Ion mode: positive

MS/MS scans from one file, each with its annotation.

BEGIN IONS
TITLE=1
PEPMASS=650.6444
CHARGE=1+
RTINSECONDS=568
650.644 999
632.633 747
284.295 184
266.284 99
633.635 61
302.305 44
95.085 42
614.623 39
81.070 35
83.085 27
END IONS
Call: Ion formula C42H84NO3+; adduct and structure open. Likely class: Sphingolipids.
Peak assignments: 81.070 = C6H9+; 95.085 = C7H11+; 266.284 = C18H36N+; 284.295 = C18H38NO+; 302.305 = C18H40NO2+; 614.623 = C42H80NO+ (loss of 2 H2O); 632.633 = C42H82NO2+ (loss of H2O); 650.644 = precursor

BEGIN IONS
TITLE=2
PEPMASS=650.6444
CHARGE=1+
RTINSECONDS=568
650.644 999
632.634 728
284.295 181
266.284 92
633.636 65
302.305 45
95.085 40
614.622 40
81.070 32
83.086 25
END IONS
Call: Ion formula C42H84NO3+; adduct and structure open.
Peak assignments: 81.070 = C6H9+; 95.085 = C7H11+; 266.284 = C18H36N+; 284.295 = C18H38NO+; 302.305 = C18H40NO2+; 632.634 = C42H82NO2+ (loss of H2O); 650.644 = precursor

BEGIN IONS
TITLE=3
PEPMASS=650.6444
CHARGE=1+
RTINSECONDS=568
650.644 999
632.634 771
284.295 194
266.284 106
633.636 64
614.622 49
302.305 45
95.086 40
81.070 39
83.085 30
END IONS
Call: Ion formula C42H84NO3+; adduct and structure open.
Peak assignments: 81.070 = C6H9+; 95.086 = C7H11+; 266.284 = C18H36N+; 284.295 = C18H38NO+; 302.305 = C18H40NO2+; 614.622 = C42H80NO+ (loss of 2 H2O); 632.634 = C42H82NO2+ (loss of H2O); 650.644 = precursor

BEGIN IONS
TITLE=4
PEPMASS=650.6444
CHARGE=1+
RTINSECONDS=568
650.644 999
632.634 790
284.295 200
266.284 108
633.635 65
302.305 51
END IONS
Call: Ion formula C42H84NO3+; adduct and structure open.
Peak assignments: 266.284 = C18H36N+; 284.295 = C18H38NO+; 302.305 = C18H40NO2+; 632.634 = C42H82NO2+ (loss of H2O); 650.644 = precursor

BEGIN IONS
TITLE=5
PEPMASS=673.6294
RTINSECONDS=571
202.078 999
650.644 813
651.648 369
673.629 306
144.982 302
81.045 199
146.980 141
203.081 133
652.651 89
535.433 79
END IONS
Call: No confident match or formula.

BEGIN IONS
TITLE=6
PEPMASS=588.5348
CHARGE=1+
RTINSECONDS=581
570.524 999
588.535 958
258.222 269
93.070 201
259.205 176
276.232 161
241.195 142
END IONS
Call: Ion formula C38H70NO3+; adduct and structure open.
Peak assignments: 93.070 = C7H9+; 241.195 = C18H25+; 258.222 = C18H28N+; 259.205 = C18H27O+; 276.232 = C18H30NO+; 570.524 = C38H68NO2+ (loss of H2O); 588.535 = precursor

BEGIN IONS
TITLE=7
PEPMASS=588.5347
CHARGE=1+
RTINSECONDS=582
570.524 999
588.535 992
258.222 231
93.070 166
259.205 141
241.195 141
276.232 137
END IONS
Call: Ion formula C38H70NO3+; adduct and structure open.
Peak assignments: 93.070 = C7H9+; 241.195 = C18H25+; 258.222 = C18H28N+; 259.205 = C18H27O+; 276.232 = C18H30NO+; 570.524 = C38H68NO2+ (loss of H2O); 588.535 = precursor

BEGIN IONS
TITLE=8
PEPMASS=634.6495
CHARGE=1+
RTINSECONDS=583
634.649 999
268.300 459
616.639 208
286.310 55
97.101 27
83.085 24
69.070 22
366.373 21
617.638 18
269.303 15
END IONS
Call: Ion formula C42H84NO2+; adduct and structure open.
Peak assignments: 69.070 = C5H9+; 83.085 = C6H11+; 97.101 = C7H13+; 268.300 = C18H38N+; 286.310 = C18H40NO+; 366.373 = C24H48NO+; 616.639 = C42H82NO+ (loss of H2O); 634.649 = precursor
